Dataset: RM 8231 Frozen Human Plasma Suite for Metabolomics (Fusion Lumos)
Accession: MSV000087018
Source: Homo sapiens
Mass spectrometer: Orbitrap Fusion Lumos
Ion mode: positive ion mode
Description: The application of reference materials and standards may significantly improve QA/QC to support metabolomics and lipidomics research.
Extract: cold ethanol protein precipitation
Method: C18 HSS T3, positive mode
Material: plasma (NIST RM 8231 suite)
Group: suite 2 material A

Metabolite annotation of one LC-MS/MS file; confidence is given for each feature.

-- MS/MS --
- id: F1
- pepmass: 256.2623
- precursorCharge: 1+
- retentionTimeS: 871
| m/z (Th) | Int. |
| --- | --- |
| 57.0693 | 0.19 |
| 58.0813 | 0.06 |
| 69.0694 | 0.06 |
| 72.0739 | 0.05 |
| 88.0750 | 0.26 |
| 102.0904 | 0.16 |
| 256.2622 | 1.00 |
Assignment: Likely formula C16H33NO ([M+H]+, ion C16H34NO+). (p = 0.96).
Structure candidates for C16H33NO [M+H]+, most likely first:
- Palmitamide, CCCCCCCCCCCCCCCC(N)=O: 0.22
- 4-Dodecylmorpholine, CCCCCCCCCCCCN1CCOCC1: 0.04
- something else: 0.74
Assigned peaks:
- 57.0693: C4H9+
- 69.0694: C5H9+
- 88.0750: C4H10NO+
- 102.0904: C5H12NO+
- 256.2622: precursor

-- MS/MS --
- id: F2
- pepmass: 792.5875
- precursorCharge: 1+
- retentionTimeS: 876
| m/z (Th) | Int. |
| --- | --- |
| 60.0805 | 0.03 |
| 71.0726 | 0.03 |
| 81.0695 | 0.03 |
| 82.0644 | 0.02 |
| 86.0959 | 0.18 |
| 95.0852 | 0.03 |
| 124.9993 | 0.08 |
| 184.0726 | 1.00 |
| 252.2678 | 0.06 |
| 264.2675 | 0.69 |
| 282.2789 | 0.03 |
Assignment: Lipid: PC O-38:6 (C46H82NO7P, [M+H]+).
Assigned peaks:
- 86.0959: C5H12N+
- 124.9993: C2H6O4P+
- 184.0726: C5H15NO4P+
- 264.2675: C18H34N+

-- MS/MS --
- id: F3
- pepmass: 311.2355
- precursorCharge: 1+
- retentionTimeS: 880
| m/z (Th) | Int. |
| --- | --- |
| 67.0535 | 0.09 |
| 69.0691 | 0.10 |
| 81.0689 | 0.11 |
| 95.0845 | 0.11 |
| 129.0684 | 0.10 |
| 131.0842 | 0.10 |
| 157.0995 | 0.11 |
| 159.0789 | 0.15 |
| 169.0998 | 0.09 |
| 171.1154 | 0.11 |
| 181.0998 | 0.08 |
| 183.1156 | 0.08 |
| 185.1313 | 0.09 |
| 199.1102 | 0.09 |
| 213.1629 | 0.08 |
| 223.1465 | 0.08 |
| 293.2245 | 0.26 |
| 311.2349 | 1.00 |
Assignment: Ion formula C22H31O+; adduct and structure open. (p = 0.99).
Assigned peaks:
- 67.0535: C5H7+
- 69.0691: C5H9+
- 81.0689: C6H9+
- 95.0845: C7H11+
- 129.0684: C10H9+
- 131.0842: C10H11+
- 157.0995: C12H13+
- 159.0789: C11H11O+
- 169.0998: C13H13+
- 171.1154: C13H15+
- 181.0998: C14H13+
- 183.1156: C14H15+
- 185.1313: C14H17+
- 199.1102: C14H15O+
- 213.1629: C16H21+ (C6H10O lost)
- 223.1465: C17H19+ (C5H12O lost)
- 293.2245: C22H29+ (H2O lost)
- 311.2349: precursor

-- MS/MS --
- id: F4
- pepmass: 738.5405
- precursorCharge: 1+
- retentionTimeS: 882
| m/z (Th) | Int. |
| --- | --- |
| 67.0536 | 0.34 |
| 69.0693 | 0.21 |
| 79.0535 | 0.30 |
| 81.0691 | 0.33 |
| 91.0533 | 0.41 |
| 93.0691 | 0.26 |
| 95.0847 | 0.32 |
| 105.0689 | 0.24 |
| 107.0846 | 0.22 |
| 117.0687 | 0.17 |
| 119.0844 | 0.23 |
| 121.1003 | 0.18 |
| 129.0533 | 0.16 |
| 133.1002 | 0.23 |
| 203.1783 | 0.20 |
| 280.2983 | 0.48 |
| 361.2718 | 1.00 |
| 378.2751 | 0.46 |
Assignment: Ion formula C42H77NO7P+; adduct and structure open. Class: Glycerophospholipids. (p = 1.00).
Assigned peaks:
- 67.0536: C5H7+
- 69.0693: C5H9+
- 79.0535: C6H7+
- 81.0691: C6H9+
- 91.0533: C7H7+
- 93.0691: C7H9+
- 95.0847: C7H11+
- 105.0689: C8H9+
- 107.0846: C8H11+
- 117.0687: C9H9+
- 119.0844: C9H11+
- 121.1003: C9H13+
- 129.0533: C6H9O3+
- 133.1002: C10H13+
- 203.1783: C15H23+
- 280.2983: C19H38N+
- 361.2718: C23H37O3+

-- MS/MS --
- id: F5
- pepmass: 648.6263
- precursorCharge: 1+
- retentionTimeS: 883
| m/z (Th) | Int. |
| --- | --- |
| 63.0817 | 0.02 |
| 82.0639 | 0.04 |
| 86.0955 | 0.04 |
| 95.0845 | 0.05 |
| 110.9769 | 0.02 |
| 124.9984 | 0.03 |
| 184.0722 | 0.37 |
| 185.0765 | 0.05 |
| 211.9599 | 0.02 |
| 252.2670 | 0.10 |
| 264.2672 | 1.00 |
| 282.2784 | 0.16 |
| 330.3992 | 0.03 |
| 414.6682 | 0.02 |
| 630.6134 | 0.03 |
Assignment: [M+H]+ of Cer 18:1;O2/24:1, C42H81NO3 (rule-based lipid annotation).
Assigned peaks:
- 82.0639: C5H8N+
- 95.0845: C7H11+
- 252.2670: C17H34N+
- 264.2672: C18H34N+

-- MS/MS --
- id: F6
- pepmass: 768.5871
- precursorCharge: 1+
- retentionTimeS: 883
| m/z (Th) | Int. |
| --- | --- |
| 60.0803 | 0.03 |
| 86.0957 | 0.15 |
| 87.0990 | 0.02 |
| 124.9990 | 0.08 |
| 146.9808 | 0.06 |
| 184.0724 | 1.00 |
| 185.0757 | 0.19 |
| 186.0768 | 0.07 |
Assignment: Ion formula C44H83NO7P+; adduct and structure open. Class: Glycerophospholipids. (p = 0.96).
Assigned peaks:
- 86.0957: C5H12N+
- 124.9990: C2H6O4P+
- 184.0724: C5H15NO4P+

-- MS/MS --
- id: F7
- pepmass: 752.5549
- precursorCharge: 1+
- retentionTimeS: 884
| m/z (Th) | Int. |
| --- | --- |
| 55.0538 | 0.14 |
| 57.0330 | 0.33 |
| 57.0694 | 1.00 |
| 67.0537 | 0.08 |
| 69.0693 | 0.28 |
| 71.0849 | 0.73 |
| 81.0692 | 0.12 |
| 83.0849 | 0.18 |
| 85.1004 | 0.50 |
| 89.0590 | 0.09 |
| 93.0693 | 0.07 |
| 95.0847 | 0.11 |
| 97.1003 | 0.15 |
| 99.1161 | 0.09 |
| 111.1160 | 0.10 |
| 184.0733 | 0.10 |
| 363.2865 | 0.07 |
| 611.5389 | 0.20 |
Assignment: Ion formula C43H79NO7P+; adduct and structure open. Class: Glycerophospholipids. (p = 0.92).
Assigned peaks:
- 55.0538: C4H7+
- 57.0330: C3H5O+
- 57.0694: C4H9+
- 67.0537: C5H7+
- 69.0693: C5H9+
- 71.0849: C5H11+
- 81.0692: C6H9+
- 83.0849: C6H11+
- 85.1004: C6H13+
- 93.0693: C7H9+
- 95.0847: C7H11+
- 97.1003: C7H13+
- 99.1161: C7H15+
- 111.1160: C8H15+
- 184.0733: C12H10NO+
- 363.2865: C23H39O3+

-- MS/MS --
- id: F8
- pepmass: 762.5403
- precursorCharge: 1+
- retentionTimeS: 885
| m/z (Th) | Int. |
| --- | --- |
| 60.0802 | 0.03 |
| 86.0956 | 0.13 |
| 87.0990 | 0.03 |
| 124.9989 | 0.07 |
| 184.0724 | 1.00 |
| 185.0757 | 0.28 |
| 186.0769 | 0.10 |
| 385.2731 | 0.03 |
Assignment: [M+H]+ of PC O-36:7, C44H76NO7P (rule-based lipid annotation).
Assigned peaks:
- 86.0956: C5H12N+
- 124.9989: C2H6O4P+
- 184.0724: C5H15NO4P+

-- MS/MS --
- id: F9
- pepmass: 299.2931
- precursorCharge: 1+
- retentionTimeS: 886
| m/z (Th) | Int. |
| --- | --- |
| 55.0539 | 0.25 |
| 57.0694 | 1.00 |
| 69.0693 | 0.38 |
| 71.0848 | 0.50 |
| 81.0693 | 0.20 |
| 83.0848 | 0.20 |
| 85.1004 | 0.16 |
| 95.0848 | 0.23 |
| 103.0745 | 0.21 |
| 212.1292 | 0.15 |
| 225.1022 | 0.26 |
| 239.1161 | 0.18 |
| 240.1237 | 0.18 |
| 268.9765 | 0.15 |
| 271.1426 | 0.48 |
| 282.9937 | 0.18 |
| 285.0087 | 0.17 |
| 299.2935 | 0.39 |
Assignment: Likely formula C19H38O2 ([M+H]+, ion C19H39O2+). (p = 0.99).
Assigned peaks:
- 55.0539: C4H7+
- 57.0694: C4H9+
- 69.0693: C5H9+
- 71.0848: C5H11+
- 81.0693: C6H9+
- 83.0848: C6H11+
- 85.1004: C6H13+
- 95.0848: C7H11+
- 103.0745: C5H11O2+
- 299.2935: precursor

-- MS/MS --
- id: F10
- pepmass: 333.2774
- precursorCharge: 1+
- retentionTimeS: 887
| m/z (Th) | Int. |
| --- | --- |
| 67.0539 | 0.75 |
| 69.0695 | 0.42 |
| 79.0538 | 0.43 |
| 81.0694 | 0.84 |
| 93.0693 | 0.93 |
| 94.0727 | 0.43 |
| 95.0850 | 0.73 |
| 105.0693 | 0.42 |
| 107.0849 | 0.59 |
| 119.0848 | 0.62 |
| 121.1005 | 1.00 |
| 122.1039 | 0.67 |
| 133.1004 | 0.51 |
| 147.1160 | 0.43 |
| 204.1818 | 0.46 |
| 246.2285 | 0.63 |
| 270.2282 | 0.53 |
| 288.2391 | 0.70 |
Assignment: Ion formula C22H37O2+; adduct and structure open. (p = 1.00).
Structure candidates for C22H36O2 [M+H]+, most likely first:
- Ganaxolone, CC(=O)C1CCC2C3CCC4CC(C)(O)CCC4(C)C3CCC12C: 0.10
- something else: 0.90
Assigned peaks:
- 67.0539: C5H7+
- 69.0695: C5H9+
- 79.0538: C6H7+
- 81.0694: C6H9+
- 93.0693: C7H9+
- 95.0850: C7H11+
- 105.0693: C8H9+
- 107.0849: C8H11+
- 119.0848: C9H11+
- 121.1005: C9H13+
- 133.1004: C10H13+
- 147.1160: C11H15+

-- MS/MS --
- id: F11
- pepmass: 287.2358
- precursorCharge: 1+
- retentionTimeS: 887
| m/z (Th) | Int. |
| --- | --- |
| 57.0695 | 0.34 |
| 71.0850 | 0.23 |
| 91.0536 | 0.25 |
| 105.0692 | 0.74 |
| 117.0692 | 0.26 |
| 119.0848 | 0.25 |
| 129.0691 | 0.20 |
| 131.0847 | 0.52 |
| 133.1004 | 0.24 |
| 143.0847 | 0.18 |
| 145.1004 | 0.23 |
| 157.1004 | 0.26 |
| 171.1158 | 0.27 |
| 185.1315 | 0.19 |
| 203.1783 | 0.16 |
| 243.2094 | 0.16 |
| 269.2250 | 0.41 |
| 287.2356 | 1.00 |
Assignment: Ion formula C20H31O+; adduct and structure open. (p = 1.00).
Assigned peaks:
- 57.0695: C4H9+
- 71.0850: C5H11+
- 91.0536: C7H7+
- 105.0692: C8H9+
- 117.0692: C9H9+
- 119.0848: C9H11+
- 129.0691: C10H9+
- 131.0847: C10H11+
- 133.1004: C10H13+
- 143.0847: C11H11+
- 145.1004: C11H13+
- 157.1004: C12H13+
- 171.1158: C13H15+
- 185.1315: C14H17+
- 203.1783: C15H23+ (C5H8O lost)
- 243.2094: C18H27+ (C2H4O lost)
- 269.2250: C20H29+ (H2O lost)
- 287.2356: precursor

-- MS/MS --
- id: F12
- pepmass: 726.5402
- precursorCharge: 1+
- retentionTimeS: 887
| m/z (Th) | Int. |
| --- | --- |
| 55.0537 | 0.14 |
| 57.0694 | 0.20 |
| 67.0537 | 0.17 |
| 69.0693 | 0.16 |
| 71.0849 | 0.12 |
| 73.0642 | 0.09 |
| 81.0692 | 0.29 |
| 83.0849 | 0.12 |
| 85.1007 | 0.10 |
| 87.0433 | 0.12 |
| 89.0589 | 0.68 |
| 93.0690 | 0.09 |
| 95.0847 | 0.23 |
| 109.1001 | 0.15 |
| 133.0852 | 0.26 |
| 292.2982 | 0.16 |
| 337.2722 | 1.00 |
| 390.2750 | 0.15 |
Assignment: Ion formula C41H77NO7P+; adduct and structure open. Class: Glycerophospholipids. (p = 1.00).
Assigned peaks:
- 55.0537: C4H7+
- 57.0694: C4H9+
- 67.0537: C5H7+
- 69.0693: C5H9+
- 71.0849: C5H11+
- 73.0642: C4H9O+
- 81.0692: C6H9+
- 83.0849: C6H11+
- 85.1007: C6H13+
- 87.0433: C4H7O2+
- 93.0690: C7H9+
- 95.0847: C7H11+
- 109.1001: C8H13+
- 292.2982: C20H38N+
- 337.2722: C21H37O3+

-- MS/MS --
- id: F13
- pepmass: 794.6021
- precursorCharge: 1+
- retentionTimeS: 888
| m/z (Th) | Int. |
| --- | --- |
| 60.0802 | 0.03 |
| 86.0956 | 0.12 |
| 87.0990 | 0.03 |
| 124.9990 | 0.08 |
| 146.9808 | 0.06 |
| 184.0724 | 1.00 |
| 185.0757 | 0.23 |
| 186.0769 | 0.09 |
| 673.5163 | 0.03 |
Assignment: Likely formula C46H84NO7P ([M+H]+, ion C46H85NO7P+). Class: Glycerophospholipids. (p = 0.95).
Assigned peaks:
- 86.0956: C5H12N+
- 124.9990: C2H6O4P+
- 184.0724: C5H15NO4P+

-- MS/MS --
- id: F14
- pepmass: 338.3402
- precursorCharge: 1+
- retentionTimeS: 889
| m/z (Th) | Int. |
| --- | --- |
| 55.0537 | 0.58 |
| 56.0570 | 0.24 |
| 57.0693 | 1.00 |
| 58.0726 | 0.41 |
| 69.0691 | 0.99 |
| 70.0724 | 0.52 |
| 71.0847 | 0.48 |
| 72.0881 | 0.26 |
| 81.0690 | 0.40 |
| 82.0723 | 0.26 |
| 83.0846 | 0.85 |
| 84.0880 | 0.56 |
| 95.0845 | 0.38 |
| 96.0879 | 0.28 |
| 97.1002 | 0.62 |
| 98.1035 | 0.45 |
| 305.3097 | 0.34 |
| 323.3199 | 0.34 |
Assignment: Ion formula C22H44NO+; adduct and structure open. Possibly formed in the source. (p = 0.99).
Assigned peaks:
- 55.0537: C4H7+
- 57.0693: C4H9+
- 69.0691: C5H9+
- 71.0847: C5H11+
- 81.0690: C6H9+
- 83.0846: C6H11+
- 95.0845: C7H11+
- 97.1002: C7H13+

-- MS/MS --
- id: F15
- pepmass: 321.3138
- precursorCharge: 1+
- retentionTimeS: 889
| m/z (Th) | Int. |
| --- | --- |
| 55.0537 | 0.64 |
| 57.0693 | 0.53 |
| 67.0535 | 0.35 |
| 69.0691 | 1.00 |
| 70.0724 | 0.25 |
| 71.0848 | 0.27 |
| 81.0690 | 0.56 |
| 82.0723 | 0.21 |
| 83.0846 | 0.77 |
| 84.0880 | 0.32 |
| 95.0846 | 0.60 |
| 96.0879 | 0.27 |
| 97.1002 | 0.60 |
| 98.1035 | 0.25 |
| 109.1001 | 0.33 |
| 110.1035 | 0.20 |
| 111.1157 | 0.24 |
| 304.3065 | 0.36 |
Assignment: Ion formula C22H41O+; adduct and structure open. Class: Fatty Acyls. Possibly formed in the source. (p = 1.00).
Assigned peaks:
- 55.0537: C4H7+
- 57.0693: C4H9+
- 67.0535: C5H7+
- 69.0691: C5H9+
- 71.0848: C5H11+
- 81.0690: C6H9+
- 83.0846: C6H11+
- 95.0846: C7H11+
- 97.1002: C7H13+
- 109.1001: C8H13+
- 111.1157: C8H15+

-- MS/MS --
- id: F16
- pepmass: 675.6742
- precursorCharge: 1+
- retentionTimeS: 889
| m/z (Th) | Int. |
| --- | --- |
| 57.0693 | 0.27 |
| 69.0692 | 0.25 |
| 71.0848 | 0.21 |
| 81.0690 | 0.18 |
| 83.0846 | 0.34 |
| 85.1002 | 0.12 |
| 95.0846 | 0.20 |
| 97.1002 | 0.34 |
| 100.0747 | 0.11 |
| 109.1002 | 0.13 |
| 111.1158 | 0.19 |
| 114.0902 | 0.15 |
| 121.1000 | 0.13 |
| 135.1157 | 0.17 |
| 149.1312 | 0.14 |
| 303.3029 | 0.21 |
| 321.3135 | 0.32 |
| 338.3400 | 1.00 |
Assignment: Ion formula C44H87N2O2+; adduct and structure open. Class: Fatty Acyls. (p = 0.99).
Assigned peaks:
- 57.0693: C4H9+
- 69.0692: C5H9+
- 71.0848: C5H11+
- 81.0690: C6H9+
- 83.0846: C6H11+
- 85.1002: C6H13+
- 95.0846: C7H11+
- 97.1002: C7H13+
- 100.0747: C5H10NO+
- 109.1002: C8H13+
- 111.1158: C8H15+
- 114.0902: C6H12NO+
- 121.1000: C9H13+
- 135.1157: C10H15+
- 149.1312: C11H17+
- 303.3029: C22H39+
- 321.3135: C22H41O+
- 338.3400: C22H44NO+

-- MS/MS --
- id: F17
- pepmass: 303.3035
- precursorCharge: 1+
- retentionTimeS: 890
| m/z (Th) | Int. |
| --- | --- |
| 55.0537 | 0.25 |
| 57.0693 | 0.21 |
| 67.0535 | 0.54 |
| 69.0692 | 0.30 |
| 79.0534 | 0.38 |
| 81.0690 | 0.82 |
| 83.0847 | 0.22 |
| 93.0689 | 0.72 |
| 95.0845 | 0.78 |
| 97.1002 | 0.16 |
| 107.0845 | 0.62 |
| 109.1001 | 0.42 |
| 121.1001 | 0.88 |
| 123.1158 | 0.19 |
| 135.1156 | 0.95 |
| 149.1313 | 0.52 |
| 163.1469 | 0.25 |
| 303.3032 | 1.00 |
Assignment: Ion formula C22H39+; adduct and structure open. (p = 0.98).
Assigned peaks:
- 55.0537: C4H7+
- 57.0693: C4H9+
- 67.0535: C5H7+
- 69.0692: C5H9+
- 79.0534: C6H7+
- 81.0690: C6H9+
- 83.0847: C6H11+
- 93.0689: C7H9+
- 95.0845: C7H11+
- 97.1002: C7H13+
- 107.0845: C8H11+
- 109.1001: C8H13+
- 121.1001: C9H13+
- 123.1158: C9H15+
- 135.1156: C10H15+
- 149.1313: C11H17+
- 163.1469: C12H19+
- 303.3032: precursor

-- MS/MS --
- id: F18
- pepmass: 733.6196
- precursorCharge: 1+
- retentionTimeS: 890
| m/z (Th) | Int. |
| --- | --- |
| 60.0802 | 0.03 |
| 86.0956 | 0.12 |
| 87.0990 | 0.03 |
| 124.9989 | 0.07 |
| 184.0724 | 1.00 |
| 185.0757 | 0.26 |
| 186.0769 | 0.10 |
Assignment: sphingomyelin; SM 36:0;O2; C41H85N2O6P; [M+H]+.
Assigned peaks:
- 86.0956: C5H12N+
- 124.9989: C2H6O4P+
- 184.0724: C5H15NO4P+

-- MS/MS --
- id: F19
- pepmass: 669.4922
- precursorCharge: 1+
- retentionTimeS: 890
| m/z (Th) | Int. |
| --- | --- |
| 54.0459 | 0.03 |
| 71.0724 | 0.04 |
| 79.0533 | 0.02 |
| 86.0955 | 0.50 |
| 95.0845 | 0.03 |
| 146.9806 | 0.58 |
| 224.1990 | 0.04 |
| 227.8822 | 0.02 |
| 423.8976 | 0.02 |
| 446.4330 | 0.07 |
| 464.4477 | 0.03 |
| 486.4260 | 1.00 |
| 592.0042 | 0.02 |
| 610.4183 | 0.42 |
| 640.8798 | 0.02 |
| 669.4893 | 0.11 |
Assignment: Likely formula C35H71N2O6P ([M+Na]+, ion C35H71N2NaO6P+). (p = 0.96).
Assigned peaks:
- 86.0955: C5H12N+
- 146.9806: C2H5NaO4P+
- 446.4330: C30H56NO+
- 610.4183: C32H62NNaO6P+ (C3H9N lost)
- 669.4893: precursor

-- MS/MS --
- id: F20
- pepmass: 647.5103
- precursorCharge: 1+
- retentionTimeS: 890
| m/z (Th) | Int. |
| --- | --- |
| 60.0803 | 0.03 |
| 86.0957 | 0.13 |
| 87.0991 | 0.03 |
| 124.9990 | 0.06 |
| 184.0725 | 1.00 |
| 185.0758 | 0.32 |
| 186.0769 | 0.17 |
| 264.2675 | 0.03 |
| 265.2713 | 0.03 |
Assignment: sphingomyelin; SM 30:1;O2; C35H71N2O6P; [M+H]+.
Assigned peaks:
- 86.0957: C5H12N+
- 124.9990: C2H6O4P+
- 184.0725: C5H15NO4P+

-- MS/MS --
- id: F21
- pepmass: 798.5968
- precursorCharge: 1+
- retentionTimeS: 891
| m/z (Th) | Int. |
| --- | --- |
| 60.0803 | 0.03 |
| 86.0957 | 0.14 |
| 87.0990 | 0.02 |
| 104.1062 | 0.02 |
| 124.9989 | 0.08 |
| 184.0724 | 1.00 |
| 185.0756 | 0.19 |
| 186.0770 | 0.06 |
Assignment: Ion formula C45H85NO8P+; adduct and structure open. Class: Glycerophospholipids. (p = 0.99).
Assigned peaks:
- 86.0957: C5H12N+
- 124.9989: C2H6O4P+
- 184.0724: C5H15NO4P+

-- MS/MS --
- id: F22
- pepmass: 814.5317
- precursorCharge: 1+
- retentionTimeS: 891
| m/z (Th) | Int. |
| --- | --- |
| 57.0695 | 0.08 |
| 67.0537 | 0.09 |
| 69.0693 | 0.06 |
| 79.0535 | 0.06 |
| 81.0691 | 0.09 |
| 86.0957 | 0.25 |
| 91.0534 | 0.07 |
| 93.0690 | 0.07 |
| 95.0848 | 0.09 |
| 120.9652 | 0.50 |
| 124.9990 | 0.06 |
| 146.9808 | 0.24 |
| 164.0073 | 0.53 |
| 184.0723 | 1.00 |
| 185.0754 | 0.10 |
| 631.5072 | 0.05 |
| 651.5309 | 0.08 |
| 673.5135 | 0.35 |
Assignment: Ion formula C45H78NNaO8P+; adduct and structure open. Class: Glycerophospholipids. (p = 0.93).
Assigned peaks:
- 57.0695: C4H9+
- 67.0537: C5H7+
- 69.0693: C5H9+
- 79.0535: C6H7+
- 81.0691: C6H9+
- 86.0957: C5H12N+
- 91.0534: C7H7+
- 93.0690: C7H9+
- 95.0848: C7H11+
- 146.9808: C2H5NaO4P+
- 164.0073: C2H8NNaO4P+
- 651.5309: C43H71O4+

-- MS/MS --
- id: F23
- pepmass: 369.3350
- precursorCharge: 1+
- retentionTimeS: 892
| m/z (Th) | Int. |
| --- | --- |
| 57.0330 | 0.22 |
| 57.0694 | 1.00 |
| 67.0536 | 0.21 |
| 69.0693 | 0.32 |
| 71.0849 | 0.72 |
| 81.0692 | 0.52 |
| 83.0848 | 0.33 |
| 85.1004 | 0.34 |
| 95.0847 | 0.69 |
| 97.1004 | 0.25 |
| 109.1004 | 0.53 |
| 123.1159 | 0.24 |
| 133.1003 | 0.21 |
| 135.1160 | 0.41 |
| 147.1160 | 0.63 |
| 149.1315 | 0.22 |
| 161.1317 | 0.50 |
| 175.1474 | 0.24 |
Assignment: Ion formula probably C23H45O3+. (p = 0.54).
Assigned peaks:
- 57.0330: C3H5O+
- 57.0694: C4H9+
- 67.0536: C5H7+
- 69.0693: C5H9+
- 71.0849: C5H11+
- 81.0692: C6H9+
- 83.0848: C6H11+
- 85.1004: C6H13+
- 95.0847: C7H11+
- 97.1004: C7H13+
- 109.1004: C8H13+
- 123.1159: C9H15+
- 133.1003: C10H13+
- 135.1160: C10H15+
- 147.1160: C11H15+
- 149.1315: C11H17+
- 161.1317: C12H17+
- 175.1474: C13H19+

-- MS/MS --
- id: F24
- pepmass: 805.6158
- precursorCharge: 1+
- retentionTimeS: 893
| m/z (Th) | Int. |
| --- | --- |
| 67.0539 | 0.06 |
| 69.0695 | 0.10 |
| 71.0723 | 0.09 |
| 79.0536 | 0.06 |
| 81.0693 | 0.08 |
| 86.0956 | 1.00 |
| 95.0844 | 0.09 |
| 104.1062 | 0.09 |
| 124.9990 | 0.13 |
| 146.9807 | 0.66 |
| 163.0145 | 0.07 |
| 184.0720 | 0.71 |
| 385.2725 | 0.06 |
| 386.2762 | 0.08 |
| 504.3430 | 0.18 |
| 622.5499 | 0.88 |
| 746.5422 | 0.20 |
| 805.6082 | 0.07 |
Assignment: Lipid SM 40:3;O2 (C45H87N2O6P, [M+Na]+); chains and positions are not fixed. (p = 0.96).
Assigned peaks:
- 67.0539: C5H7+
- 69.0695: C5H9+
- 79.0536: C6H7+
- 81.0693: C6H9+
- 86.0956: C5H12N+
- 95.0844: C7H11+
- 104.1062: C5H14NO+
- 146.9807: C2H5NaO4P+
- 386.2762: C19H42NNaO3P+
- 504.3430: C27H50N2NaO3P+•
- 746.5422: C42H78NNaO6P+ (C3H9N lost)
- 805.6082: precursor

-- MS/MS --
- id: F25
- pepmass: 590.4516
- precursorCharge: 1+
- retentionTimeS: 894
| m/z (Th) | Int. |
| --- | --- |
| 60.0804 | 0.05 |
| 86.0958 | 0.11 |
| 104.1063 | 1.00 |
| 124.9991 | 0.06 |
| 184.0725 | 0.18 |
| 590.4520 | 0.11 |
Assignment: Ion formula C32H65NO6P+; adduct and structure open. (p = 0.98).
Assigned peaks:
- 60.0804: C3H10N+
- 86.0958: C5H12N+
- 104.1063: C5H14NO+
- 124.9991: C2H6O4P+
- 184.0725: C5H15NO4P+
- 590.4520: precursor

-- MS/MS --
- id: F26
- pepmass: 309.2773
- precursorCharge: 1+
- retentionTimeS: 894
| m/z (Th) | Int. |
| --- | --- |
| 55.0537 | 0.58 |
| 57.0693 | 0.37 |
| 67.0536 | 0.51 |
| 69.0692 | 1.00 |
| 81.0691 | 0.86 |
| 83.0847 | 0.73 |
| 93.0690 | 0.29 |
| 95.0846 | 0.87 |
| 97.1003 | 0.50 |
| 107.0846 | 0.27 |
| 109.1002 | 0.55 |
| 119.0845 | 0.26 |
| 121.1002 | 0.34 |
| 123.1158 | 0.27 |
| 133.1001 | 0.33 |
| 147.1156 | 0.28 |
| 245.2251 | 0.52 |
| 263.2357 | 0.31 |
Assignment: Likely formula C20H36O2 ([M+H]+, ion C20H37O2+). Class: Fatty Acyls. (p = 0.70).
Assigned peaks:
- 55.0537: C4H7+
- 57.0693: C4H9+
- 67.0536: C5H7+
- 69.0692: C5H9+
- 81.0691: C6H9+
- 83.0847: C6H11+
- 93.0690: C7H9+
- 95.0846: C7H11+
- 97.1003: C7H13+
- 107.0846: C8H11+
- 109.1002: C8H13+
- 119.0845: C9H11+
- 121.1002: C9H13+
- 123.1158: C9H15+
- 133.1001: C10H13+
- 147.1156: C11H15+
- 245.2251: C18H29+ (C2H8O2 lost)
- 263.2357: C18H31O+ (C2H6O lost)

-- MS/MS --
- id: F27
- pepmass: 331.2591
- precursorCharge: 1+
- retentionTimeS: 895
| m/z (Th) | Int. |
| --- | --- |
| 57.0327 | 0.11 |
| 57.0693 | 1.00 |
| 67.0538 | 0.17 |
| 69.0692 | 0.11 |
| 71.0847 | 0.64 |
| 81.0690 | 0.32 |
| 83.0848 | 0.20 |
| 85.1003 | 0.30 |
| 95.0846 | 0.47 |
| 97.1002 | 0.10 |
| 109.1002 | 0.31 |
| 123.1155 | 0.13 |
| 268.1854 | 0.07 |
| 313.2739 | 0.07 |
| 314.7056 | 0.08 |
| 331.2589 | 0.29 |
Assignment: Ion formula C20H36NaO2+; adduct and structure open. Class: Fatty Acyls. Another ion of the same compound would help confirm this. (p = 0.98).
Assigned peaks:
- 57.0327: C3H5O+
- 57.0693: C4H9+
- 67.0538: C5H7+
- 69.0692: C5H9+
- 71.0847: C5H11+
- 81.0690: C6H9+
- 83.0848: C6H11+
- 85.1003: C6H13+
- 95.0846: C7H11+
- 97.1002: C7H13+
- 109.1002: C8H13+
- 123.1155: C9H15+
- 331.2589: precursor

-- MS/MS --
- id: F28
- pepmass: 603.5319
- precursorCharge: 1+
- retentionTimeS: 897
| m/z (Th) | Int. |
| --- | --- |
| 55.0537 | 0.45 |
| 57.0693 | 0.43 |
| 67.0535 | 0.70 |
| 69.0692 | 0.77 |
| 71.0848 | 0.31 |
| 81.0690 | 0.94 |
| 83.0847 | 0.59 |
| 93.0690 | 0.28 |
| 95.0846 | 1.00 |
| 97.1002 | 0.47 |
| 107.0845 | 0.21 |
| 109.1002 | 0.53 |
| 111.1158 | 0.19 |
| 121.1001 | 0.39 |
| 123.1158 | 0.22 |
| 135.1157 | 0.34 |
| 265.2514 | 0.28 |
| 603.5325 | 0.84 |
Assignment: Ion formula C39H71O4+; adduct and structure open. Class: Glycerolipids. (p = 1.00).
Assigned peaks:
- 55.0537: C4H7+
- 57.0693: C4H9+
- 67.0535: C5H7+
- 69.0692: C5H9+
- 71.0848: C5H11+
- 81.0690: C6H9+
- 83.0847: C6H11+
- 93.0690: C7H9+
- 95.0846: C7H11+
- 97.1002: C7H13+
- 107.0845: C8H11+
- 109.1002: C8H13+
- 111.1158: C8H15+
- 121.1001: C9H13+
- 123.1158: C9H15+
- 135.1157: C10H15+
- 265.2514: C18H33O+
- 603.5325: precursor

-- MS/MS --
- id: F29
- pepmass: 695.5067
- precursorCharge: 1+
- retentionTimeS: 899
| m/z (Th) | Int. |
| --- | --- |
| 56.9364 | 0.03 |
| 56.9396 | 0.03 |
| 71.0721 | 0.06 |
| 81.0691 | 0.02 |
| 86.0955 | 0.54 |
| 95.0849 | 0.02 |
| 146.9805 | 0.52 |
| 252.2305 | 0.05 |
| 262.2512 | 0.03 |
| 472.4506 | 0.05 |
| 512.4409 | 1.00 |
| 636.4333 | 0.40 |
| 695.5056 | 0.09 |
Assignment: Likely formula C37H73N2O6P ([M+Na]+, ion C37H73N2NaO6P+). Class: Sphingolipids. (p = 0.99).
Assigned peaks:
- 86.0955: C5H12N+
- 146.9805: C2H5NaO4P+
- 252.2305: C16H30NO+
- 636.4333: C34H64NNaO6P+ (C3H9N lost)
- 695.5056: precursor
